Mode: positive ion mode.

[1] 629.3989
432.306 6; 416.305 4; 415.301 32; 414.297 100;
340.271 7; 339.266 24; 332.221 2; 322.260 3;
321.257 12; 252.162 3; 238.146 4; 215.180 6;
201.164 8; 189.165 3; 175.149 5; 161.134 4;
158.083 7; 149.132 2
C32H57N2O10+; most likely C32H53NO10 as [M+NH4]+. No structure assigned. Likely class: Steroids and steroid derivatives. Retention time: 4.1 min.
Possible structures for C32H53NO10 [M+NH4]+ (probability): CC(CCC(=O)NCC(=O)O)C1CCC2C3C(O)CC4CC(OC5OC(CO)C(O)C(O)C5O)CCC4(C)C3CCC12C (in silico): 0.08 | CC(CCC(=O)NCC(=O)O)C1CCC2C3CCC4CC(OC5OC(CO)C(O)C(O)C5O)CCC4(C)C3CC(O)C12C: 0.03 | CC(CCC(=O)NCC(=O)O)C1CCC2C3C(OC4OC(CO)C(O)C(O)C4O)CC4CC(O)CCC4(C)C3CCC12C (in silico): 0.03 | other: 0.86
Peaks: 158.083: C7H12NO3+ | 175.149: C13H19+ | 201.164: C15H21+ | 215.180: C16H23+ | 238.146: C13H20NO3+ | 339.266: C19H35N2O3+

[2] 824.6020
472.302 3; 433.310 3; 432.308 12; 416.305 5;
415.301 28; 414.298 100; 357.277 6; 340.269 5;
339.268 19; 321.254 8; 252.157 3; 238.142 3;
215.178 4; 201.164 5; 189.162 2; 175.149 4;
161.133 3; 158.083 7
The ion is C50H82NO8+. Likely class: Steroids and steroid derivatives. Retention time: 5.6 min.
Peaks: 158.083: C7H12NO3+ | 175.149: C13H19+ | 201.164: C15H21+ | 339.268: C24H35O+

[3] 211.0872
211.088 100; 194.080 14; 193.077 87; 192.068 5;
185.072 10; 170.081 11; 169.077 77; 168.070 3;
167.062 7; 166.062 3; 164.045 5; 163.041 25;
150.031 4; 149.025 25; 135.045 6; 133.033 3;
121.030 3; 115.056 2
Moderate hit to 1-acetyl beta carboline, c12ccnc(C(C)=O)c1[nH]c1ccccc12; C13H10N2O as [M+H]+. The formula is firmer than the structure. (Harmala alkaloids). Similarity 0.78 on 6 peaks. Retention time: 4.5 min.
Peaks: 167.062: C11H7N2+ (loss of C2H4O) | 169.077: C11H9N2+ (loss of C2H2O) | 185.072: C11H9N2O+ (loss of C2H2) | 193.077: C13H9N2+ (loss of H2O) | 211.088: C13H11N2O+ precursor

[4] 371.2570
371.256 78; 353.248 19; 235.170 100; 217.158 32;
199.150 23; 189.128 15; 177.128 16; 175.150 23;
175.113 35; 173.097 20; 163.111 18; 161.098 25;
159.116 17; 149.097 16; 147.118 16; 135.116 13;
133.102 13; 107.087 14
Level 2: C24H34O3 | [M+H]+ | C1CC2(C)C(=CC=C3C2CCC2(C)C3CCC2C(C)CCC(=O)O)CC1=O. Retention time: 6.1 min.
Peaks: 107.087: C8H11+ | 133.102: C10H13+ | 135.116: C10H15+ | 147.118: C11H15+ | 149.097: C10H13O+ | 161.098: C11H13O+ | 163.111: C11H15O+ | 173.097: C12H13O+ (loss of C12H22O2) | 175.113: C12H15O+ (loss of C12H20O2) | 175.150: C13H19+ (loss of C11H16O3) | 177.128: C12H17O+ (loss of C12H18O2) | 189.128: C13H17O+ (loss of C11H18O2) | 199.150: C15H19+ (loss of C9H16O3) | 217.158: C15H21O+ (loss of C9H14O2) | 235.170: C15H23O2+ (loss of C9H12O) | 353.248: C24H33O2+ (loss of H2O) | 371.256: C24H35O3+ precursor

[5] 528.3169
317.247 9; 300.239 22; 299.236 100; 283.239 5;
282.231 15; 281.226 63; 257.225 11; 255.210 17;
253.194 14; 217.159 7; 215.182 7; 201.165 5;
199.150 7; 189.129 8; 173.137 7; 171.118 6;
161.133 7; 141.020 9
C27H46NO9+; most likely C27H42O9 as [M+NH4]+. No structure assigned. Likely class: Steroids and steroid derivatives. Retention time: 4.4 min.
Peaks: 141.020: C6H5O4+ | 161.133: C12H17+ | 171.118: C13H15+ | 189.129: C13H17O+ | 199.150: C15H19+ | 201.165: C15H21+ | 215.182: C16H23+ | 217.159: C15H21O+ | 255.210: C19H27+ | 281.226: C21H29+ | 299.236: C21H31O+ | 317.247: C21H33O2+

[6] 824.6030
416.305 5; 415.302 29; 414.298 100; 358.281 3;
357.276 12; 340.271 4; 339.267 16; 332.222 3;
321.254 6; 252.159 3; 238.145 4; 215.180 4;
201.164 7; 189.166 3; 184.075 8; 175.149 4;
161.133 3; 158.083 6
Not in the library, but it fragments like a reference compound (CC(CCC(=O)OC(=O)CCC(C)C1CCC2C3C(O)CC4CC(O)CCC4(C)C3CCC12C)C1CCC2C3C(O)CC4CC(O)CCC4(C)C3CCC12C) offset by +57.0215 = +C2H3NO. That gives C50H81NO8 ([M+H]+). The link is tentative. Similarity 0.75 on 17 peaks. Retention time: 6.8 min.
Peaks: 175.149: C13H19+ | 189.166: C14H21+ | 201.164: C15H21+ | 215.180: C16H23+ | 252.159: C14H22NO3+ | 332.222: C20H30NO3+ | 339.267: C24H35O+

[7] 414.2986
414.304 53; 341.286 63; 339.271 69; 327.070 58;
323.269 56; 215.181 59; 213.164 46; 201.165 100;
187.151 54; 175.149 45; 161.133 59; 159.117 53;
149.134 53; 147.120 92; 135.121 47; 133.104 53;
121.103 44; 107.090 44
[M+H-2H2O]+ of C26H43NO5: Glycoursodeoxycholic acid, CC(CCC(=O)NCC(=O)O)C1CCC2C3C(O)CC4CC(O)CCC4(C)C3CCC12C, or an isomer much like it. Likely class: Steroids and steroid derivatives. Retention time: 6.3 min.
Possible structures for C26H43NO5 [M+H-2H2O]+ (probability): Glycoursodeoxycholic acid, CC(CCC(=O)NCC(=O)O)C1CCC2C3C(O)CC4CC(O)CCC4(C)C3CCC12C: 0.32 | Glycohyodeoxycholic acid, CC(CCC(=O)NCC(=O)O)C1CCC2C3CC(O)C4CC(O)CCC4(C)C3CCC12C: 0.04 | other: 0.64
Peaks: 121.103: C9H13+ | 149.134: C11H17+ | 159.117: C12H15+ | 161.133: C12H17+ | 175.149: C13H19+ | 187.151: C14H19+ | 201.165: C15H21+ | 213.164: C16H21+ | 215.181: C16H23+ (loss of C10H17NO3) | 339.271: C24H35O+ (loss of C2H5NO2) | 341.286: C24H37O+ (loss of C2H3NO2) | 414.304: C26H40NO3+ precursor

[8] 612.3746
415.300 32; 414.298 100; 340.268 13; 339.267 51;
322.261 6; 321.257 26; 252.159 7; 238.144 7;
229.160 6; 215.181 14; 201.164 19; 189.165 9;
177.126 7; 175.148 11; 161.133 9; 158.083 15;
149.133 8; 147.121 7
C32H54NO10+; most likely C32H53NO10 as [M+H]+. No structure assigned. Likely class: Steroids and steroid derivatives. Retention time: 4.1 min.
Possible structures for C32H53NO10 [M+H]+ (probability): CC(CCC(=O)NCC(=O)O)C1CCC2C3C(O)CC4CC(OC5OC(CO)C(O)C(O)C5O)CCC4(C)C3CCC12C (in silico): 0.11 | CC(CCC(=O)NCC(=O)O)C1CCC2C3CCC4CC(OC5OC(CO)C(O)C(O)C5O)CCC4(C)C3CC(O)C12C: 0.06 | other: 0.83
Peaks: 149.133: C11H17+ | 158.083: C7H12NO3+ | 161.133: C12H17+ | 175.148: C13H19+ | 189.165: C14H21+ | 201.164: C15H21+ | 215.181: C16H23+ | 229.160: C16H21O+ | 238.144: C13H20NO3+ | 321.257: C24H33+

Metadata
Source given for the study: animalia
Acquired on: maXis
Preparation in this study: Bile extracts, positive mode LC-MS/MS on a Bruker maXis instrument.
Material: bile
Method: positive mode LC-MS/MS, maXis
Title: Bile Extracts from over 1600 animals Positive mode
